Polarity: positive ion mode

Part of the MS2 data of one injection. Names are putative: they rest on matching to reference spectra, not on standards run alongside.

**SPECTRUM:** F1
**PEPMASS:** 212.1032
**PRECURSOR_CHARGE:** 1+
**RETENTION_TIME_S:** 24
- (70.065 956) = C4H8N+
- (72.081 185) = C4H10N+
- (82.065 71) = C5H8N+
- (101.060 72) = C5H9O2+
- (113.082 224)
- (114.066 191) = C4H8N3O+ (C5H6O2 lost)
- (116.071 383) = C5H10NO2+ (C4H4N2O lost)
- (125.071 74) = C6H9N2O+ (C3H5NO2 lost)
- (126.092 121) = C7H12NO+ (C2H2N2O2 lost)
- (144.102 125) = C7H14NO2+ (C2N2O lost)
- (150.103 1000) = C8H12N3+ (CH2O3 lost)
- (152.118 88)
- (194.093 173) = C9H12N3O2+ (H2O lost)
- (195.077 109) = C9H11N2O3+ (NH3 lost)
- (195.114 82)
- (195.124 408)
- (196.108 777)
- (212.103 60) = precursor
Assignment: Likely formula C9H13N3O3 ([M+H]+, ion C9H14N3O3+). Estimated probability 0.84.

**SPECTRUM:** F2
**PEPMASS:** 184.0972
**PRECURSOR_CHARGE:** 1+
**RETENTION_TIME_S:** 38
- (55.055 154) = C4H7+
- (70.065 121) = C4H8N+
- (83.060 203)
- (84.045 392) = C4H6NO+
- (84.960 204)
- (85.028 119) = C4H5O2+ (C5H9NO lost)
- (101.060 255) = C5H9O2+ (C4H5NO lost)
- (113.964 376)
- (114.956 260)
- (114.964 152)
- (114.968 123)
- (116.972 151)
- (117.980 189)
- (131.974 107)
- (138.092 1000) = C8H12NO+ (CH2O2 lost)
- (140.071 131) = C7H10NO2+ (C2H4O lost)
- (166.086 332) = C9H12NO2+ (H2O lost)
- (184.097 175) = precursor
Assignment: Ion formula C9H14NO3+; adduct and structure open. Possibly formed in the source. Estimated probability 0.98.

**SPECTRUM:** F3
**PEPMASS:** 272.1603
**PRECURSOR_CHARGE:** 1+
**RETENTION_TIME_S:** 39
- (70.065 240) = C4H8N+
- (72.081 204) = C4H10N+
- (84.081 72) = C5H10N+
- (84.960 61)
- (86.060 53) = C4H8NO+
- (86.096 123) = C5H12N+
- (87.044 99) = C4H7O2+
- (116.071 1000) = C5H10NO2+
- (126.092 50) = C7H12NO+
- (128.107 116) = C7H14NO+
- (129.102 318) = C6H13N2O+
- (130.123 77) = C7H16NO+
- (153.066 129) = C7H9N2O2+
- (157.097 51) = C7H13N2O2+
- (157.134 53) = C8H17N2O+
- (171.077 180) = C7H11N2O3+
- (227.103 110) = C10H15N2O4+ (C2H7N lost)
- (255.097 130)
Assignment: Likely formula C12H21N3O4 ([M+H]+, ion C12H22N3O4+). Likely class: Carboxylic acids and derivatives. Estimated probability 0.97.
Chance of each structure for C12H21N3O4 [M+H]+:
  Gly-Val-Pro, CC(C)C(NC(=O)CN)C(=O)N1CCCC1C(=O)O: 0.26
  other: 0.74

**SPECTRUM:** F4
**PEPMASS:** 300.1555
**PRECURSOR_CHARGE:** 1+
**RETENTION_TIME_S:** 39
- (55.055 27) = C4H7+
- (70.065 49) = C4H8N+
- (82.065 28) = C5H8N+
- (84.081 172) = C5H10N+
- (86.096 31) = C5H12N+
- (89.060 47) = C4H9O2+
- (100.076 42) = C5H10NO+
- (101.060 62) = C5H9O2+
- (112.076 27) = C6H10NO+
- (126.092 42) = C7H12NO+
- (129.103 51) = C6H13N2O+
- (144.102 89) = C7H14NO2+
- (154.097 41) = C7H12N3O+
- (182.093 101) = C8H12N3O2+
- (196.108 30) = C9H14N3O2+
- (282.145 174) = C13H20N3O4+ (H2O lost)
- (283.148 43)
- (300.155 1000) = precursor
Assignment: Ion formula probably C13H22N3O5+. Estimated probability 0.75.

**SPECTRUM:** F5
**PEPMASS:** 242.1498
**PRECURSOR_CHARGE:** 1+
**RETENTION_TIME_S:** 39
- (55.055 104) = C4H7+
- (70.065 66) = C4H8N+
- (72.081 163) = C4H10N+
- (82.065 418) = C5H8N+
- (84.045 204) = C4H6NO+
- (86.097 236) = C5H12N+
- (98.097 94) = C6H12N+
- (100.076 121) = C5H10NO+
- (101.060 70) = C5H9O2+
- (125.071 142) = C6H9N2O+
- (132.102 113) = C6H14NO2+
- (143.082 138) = C6H11N2O2+ (C5H9NO lost)
- (197.129 162) = C10H17N2O2+ (CH3NO lost)
- (224.091 81)
- (224.139 328) = C11H18N3O2+ (H2O lost)
- (225.124 92) = C11H17N2O3+ (NH3 lost)
- (226.108 82)
- (242.150 1000) = precursor
Assignment: Ion formula C11H20N3O3+; adduct and structure open. Estimated probability 0.93.

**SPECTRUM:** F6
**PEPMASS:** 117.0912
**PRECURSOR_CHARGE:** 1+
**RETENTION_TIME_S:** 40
- (55.055 44) = C4H7+ (C2H6O2 lost)
- (58.066 131)
- (59.050 1000) = C3H7O+ (C3H6O lost)
- (59.073 157)
- (60.053 36)
- (70.065 42)
- (72.081 417)
- (100.112 75)
Assignment: Ion formula C6H13O2+; adduct and structure open. Estimated probability 1.00.

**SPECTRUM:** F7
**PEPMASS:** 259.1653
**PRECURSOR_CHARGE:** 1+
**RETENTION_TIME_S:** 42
- (55.055 42) = C4H7+
- (70.065 18) = C4H8N+
- (83.049 21) = C5H7O+
- (84.045 64) = C4H6NO+
- (84.081 21) = C5H10N+
- (86.096 117) = C5H12N+
- (100.076 19) = C5H10NO+
- (101.060 273) = C5H9O2+
- (102.055 25) = C4H8NO2+
- (129.066 23) = C5H9N2O2+
- (130.086 20) = C6H12NO2+
- (132.029 18) = C4H6NO4+
- (132.102 119) = C6H14NO2+
- (159.113 23) = C7H15N2O2+
- (197.129 99) = C10H17N2O2+ (C2H6O2 lost)
- (214.144 34) = C11H20NO3+ (CH3NO lost)
- (243.134 69) = C11H19N2O4+ (CH4 lost)
- (259.165 1000) = precursor
Assignment: Ion formula C12H23N2O4+; adduct and structure open. Estimated probability 0.93.

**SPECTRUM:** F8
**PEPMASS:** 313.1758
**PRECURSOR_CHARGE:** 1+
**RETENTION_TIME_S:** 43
- (55.055 50) = C4H7+
- (70.065 62) = C4H8N+
- (83.049 51) = C5H7O+
- (84.081 50) = C5H10N+
- (101.060 96) = C5H9O2+
- (112.087 50)
- (130.098 44)
- (140.071 179) = C7H10NO2+
- (149.060 73) = C9H9O2+
- (184.061 53) = C8H10NO4+
- (195.113 88) = C10H15N2O2+
- (213.124 69) = C10H17N2O3+
- (223.108 53) = C11H15N2O3+ (C4H10O2 lost)
- (225.123 39) = C11H17N2O3+ (C4H8O2 lost)
- (267.170 172) = C14H23N2O3+ (CH2O2 lost)
- (269.113 175) = C12H17N2O5+ (C3H8 lost)
- (286.152 57) = C13H22N2O5+•
- (313.176 1000) = precursor
Assignment: Likely formula C15H24N2O5 ([M+H]+, ion C15H25N2O5+). Estimated probability 0.80.

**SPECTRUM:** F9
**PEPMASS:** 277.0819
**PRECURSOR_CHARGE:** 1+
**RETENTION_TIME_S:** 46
- (60.045 23)
- (70.065 22)
- (84.044 25)
- (84.081 104)
- (86.096 64)
- (100.076 77)
- (101.060 31)
- (116.071 26)
- (118.086 64)
- (130.087 45)
- (132.102 24)
- (149.024 33)
- (213.124 26)
- (231.077 1000) = C12H11N2O3+ (CH2O2 lost)
- (232.080 132)
- (277.082 546) = precursor
Assignment: Ion formula probably C13H13N2O5+. Estimated probability 0.80.

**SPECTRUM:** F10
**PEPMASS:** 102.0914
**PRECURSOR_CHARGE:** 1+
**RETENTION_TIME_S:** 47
- (55.055 49) = C4H7+ (CH5NO lost)
- (56.050 41) = C3H6N+ (C2H6O lost)
- (56.965 147)
- (57.034 65) = C3H5O+ (C2H7N lost)
- (57.070 417) = C4H9+ (CH3NO lost)
- (59.050 44) = C3H7O+ (C2H5N lost)
- (60.045 145) = C2H6NO+ (C3H6 lost)
- (60.056 33)
- (70.013 35)
- (73.052 35)
- (79.018 95)
- (84.045 60)
- (84.081 143) = C5H10N+ (H2O lost)
- (84.960 68)
- (85.029 82)
- (85.065 69) = C5H9O+ (NH3 lost)
- (97.008 88)
- (102.091 1000) = precursor
Assignment: Ion formula C5H12NO+; adduct and structure open. Estimated probability 1.00.

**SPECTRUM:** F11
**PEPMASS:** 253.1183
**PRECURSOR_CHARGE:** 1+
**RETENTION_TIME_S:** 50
- (60.045 629) = C2H6NO+
- (87.044 76)
- (87.055 60) = C3H7N2O+
- (101.060 72)
- (120.081 803) = C8H10N+
- (121.084 83)
- (140.034 63)
- (140.069 56)
- (148.112 40)
- (154.084 41)
- (160.076 60)
- (166.086 1000) = C9H12NO2+ (C3H5NO2 lost)
- (167.090 116)
- (207.113 262) = C11H15N2O2+ (CH2O2 lost)
- (235.108 91) = C12H15N2O3+ (H2O lost)
- (236.128 94)
- (237.123 39)
- (253.118 218) = precursor
Assignment: Level 3: C12H16N2O4 | [M+H]+ | Ser-phe or isomer | NC(CO)C(=O)NC(Cc1ccccc1)C(=O)O

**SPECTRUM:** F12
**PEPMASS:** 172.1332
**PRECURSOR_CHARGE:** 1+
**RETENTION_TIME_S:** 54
- (55.018 45) = C3H3O+
- (93.070 21) = C7H9+ (C2H9NO2 lost)
- (95.085 63) = C7H11+ (C2H7NO2 lost)
- (109.101 35) = C8H13+ (CH5NO2 lost)
- (119.086 81) = C9H11+ (2 H2O + NH3 lost)
- (137.096 376) = C9H13O+ (H2O + NH3 lost)
- (138.100 41)
- (154.123 1000) = C9H16NO+ (H2O lost)
- (155.107 52) = C9H15O2+ (NH3 lost)
- (155.126 110)
- (172.133 559) = precursor
Assignment: Neutral formula C9H17NO2 ([M+H]+); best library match gabapentin, SMILES C1CCC(CN)(CC(=O)O)CC1. Belongs to Organic acids and derivatives / Carboxylic acids and derivatives.

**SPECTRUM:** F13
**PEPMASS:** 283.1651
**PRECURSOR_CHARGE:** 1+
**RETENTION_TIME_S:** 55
- (55.055 40) = C4H7+
- (59.050 6)
- (83.060 155) = C4H7N2+
- (84.064 6)
- (101.060 65) = C5H9O2+
- (183.113 200) = C9H15N2O2+
- (184.116 19)
- (239.149 5)
- (283.165 1000) = precursor
Assignment: Ion formula probably C14H23N2O4+. Estimated probability 0.62.
Chance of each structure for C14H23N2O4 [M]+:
  Cc1n(CCCCC(=O)O)cc[n+]1CCCCC(=O)O (in silico): 0.16
  other: 0.84

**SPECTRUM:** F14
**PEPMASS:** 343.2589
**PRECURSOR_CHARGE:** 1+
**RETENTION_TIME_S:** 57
- (137.096 44) = C9H13O+
- (154.123 249) = C9H16NO+
- (155.126 29)
- (172.133 1000) = C9H18NO2+
- (173.137 106)
Assignment: Ion formula C18H35N2O4+; adduct and structure open. Likely class: Carboxylic acids and derivatives. Estimated probability 1.00.

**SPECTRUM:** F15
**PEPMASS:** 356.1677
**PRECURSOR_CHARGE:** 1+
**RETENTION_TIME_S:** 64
- (143.032 176) = C4H8NaO4+
- (154.123 42) = C9H16NO+
- (172.133 215) = C9H18NO2+
- (176.105 61) = C9H15NNaO+
- (194.116 259) = C9H17NNaO2+
- (195.119 33)
- (218.115 73) = C11H17NNaO2+
- (236.126 617) = C11H19NNaO3+
- (237.129 75)
- (240.123 23)
- (248.125 77) = C12H19NNaO3+
- (302.136 18)
- (320.147 294)
- (321.150 48)
- (338.157 853) = C15H25NNaO6+ (H2O lost)
- (339.161 177)
- (356.168 1000) = precursor
Assignment: Likely formula C15H27NO7 ([M+Na]+, ion C15H27NNaO7+). Estimated probability 0.96.

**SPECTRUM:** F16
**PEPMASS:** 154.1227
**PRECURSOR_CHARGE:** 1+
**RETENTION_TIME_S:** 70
- (55.018 87) = C3H3O+ (C6H13N lost)
- (67.055 32) = C5H7+ (C4H9NO lost)
- (91.054 32) = C7H7+ (C2H9NO lost)
- (93.070 26) = C7H9+ (C2H7NO lost)
- (95.086 70) = C7H11+ (C2H5NO lost)
- (109.101 64) = C8H13+ (CH3NO lost)
- (110.097 15) = C7H12N+ (C2H4O lost)
- (113.964 12)
- (119.086 96) = C9H11+ (H2O + NH3 lost)
- (126.128 17) = C8H16N+ (CO lost)
- (136.112 37) = C9H14N+ (H2O lost)
- (137.096 356) = C9H13O+ (NH3 lost)
- (138.100 35)
- (154.123 1000) = precursor
Assignment: Ion formula C9H16NO+; adduct and structure open. Estimated probability 1.00.

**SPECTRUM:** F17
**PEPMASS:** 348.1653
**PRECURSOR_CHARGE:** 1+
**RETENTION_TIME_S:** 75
- (97.028 177) = C5H5O2+
- (138.128 34) = C9H16N+
- (154.123 199) = C9H16NO+
- (166.123 531) = C10H16NO+
- (167.126 53)
- (172.133 33) = C9H18NO2+
- (196.134 71) = C11H18NO2+
- (220.133 36) = C13H18NO2+
- (232.133 55) = C14H18NO2+
- (250.144 58) = C14H20NO3+ (CH6O5 lost)
- (276.123 31) = C15H18NO4+ (H8O4 lost)
- (294.134 375) = C15H20NO5+ (3 H2O lost)
- (295.137 63)
- (312.144 185) = C15H22NO6+ (2 H2O lost)
- (313.148 38)
- (330.155 152) = C15H24NO7+ (H2O lost)
- (331.158 38)
- (348.165 1000) = precursor
Assignment: Ion formula C15H26NO8+; adduct and structure open. Estimated probability 0.98.

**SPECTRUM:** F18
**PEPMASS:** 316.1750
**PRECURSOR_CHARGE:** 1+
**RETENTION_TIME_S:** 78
- (70.065 158) = C4H8N+
- (72.081 138) = C4H10N+
- (84.081 949) = C5H10N+
- (86.097 188) = C5H12N+
- (87.044 308) = C4H7O2+
- (97.029 117) = C5H5O2+
- (98.097 140) = C6H12N+
- (128.071 538) = C6H10NO2+
- (130.087 420) = C6H12NO2+
- (142.087 198) = C7H12NO2+
- (154.123 385) = C9H16NO+
- (166.123 906) = C10H16NO+
- (172.133 394) = C9H18NO2+
- (184.134 690) = C10H18NO2+
- (203.103 299)
- (262.144 170) = C15H20NO3+ (3 H2O lost)
- (298.165 218) = C15H24NO5+ (H2O lost)
- (316.176 1000) = precursor
Assignment: Ion formula probably C15H26NO6+. Another ion of the same compound would help confirm this. Estimated probability 0.74.

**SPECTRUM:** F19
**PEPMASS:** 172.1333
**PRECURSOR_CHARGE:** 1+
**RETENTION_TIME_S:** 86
- (55.018 47) = C3H3O+
- (67.055 22) = C5H7+
- (81.070 26) = C6H9+ (C3H9NO2 lost)
- (93.070 27) = C7H9+ (C2H9NO2 lost)
- (95.086 57) = C7H11+ (C2H7NO2 lost)
- (100.112 23)
- (109.065 42)
- (109.101 32) = C8H13+ (CH5NO2 lost)
- (119.086 81) = C9H11+ (2 H2O + NH3 lost)
- (127.076 21)
- (137.060 63)
- (137.096 349) = C9H13O+ (H2O + NH3 lost)
- (138.100 38)
- (148.977 22)
- (154.123 1000) = C9H16NO+ (H2O lost)
- (155.107 59) = C9H15O2+ (NH3 lost)
- (155.126 112)
- (172.133 558) = precursor
Assignment: [M+H]+, C9H17NO2, NCC1(CC(=O)O)CCCCC1, gabapentin [level 2]

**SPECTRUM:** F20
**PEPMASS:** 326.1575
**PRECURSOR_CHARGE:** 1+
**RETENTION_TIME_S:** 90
- (110.060 62) = C6H8NO+
- (113.021 175) = C3H6NaO3+
- (125.071 51)
- (176.105 119) = C9H15NNaO+
- (194.116 694) = C9H17NNaO2+
- (195.119 48)
- (210.113 375) = C11H16NO3+
- (218.115 128) = C11H17NNaO2+
- (225.124 64)
- (236.126 1000) = C11H19NNaO3+ (C3H6O3 lost)
- (237.129 158)
- (248.126 111) = C12H19NNaO3+ (C2H6O3 lost)
- (266.136 59) = C12H21NNaO4+ (C2H4O2 lost)
- (290.136 593)
- (291.140 85)
- (308.147 746) = C14H23NNaO5+ (H2O lost)
- (309.150 136)
- (326.158 962) = precursor
Assignment: Likely formula C14H25NO6 ([M+Na]+, ion C14H25NNaO6+). Estimated probability 0.96.
Chance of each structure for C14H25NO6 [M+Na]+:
  CC(C)CC1CC(=O)N(CC2(O)OCC(O)C(O)C2O)C1: 0.29
  other: 0.71
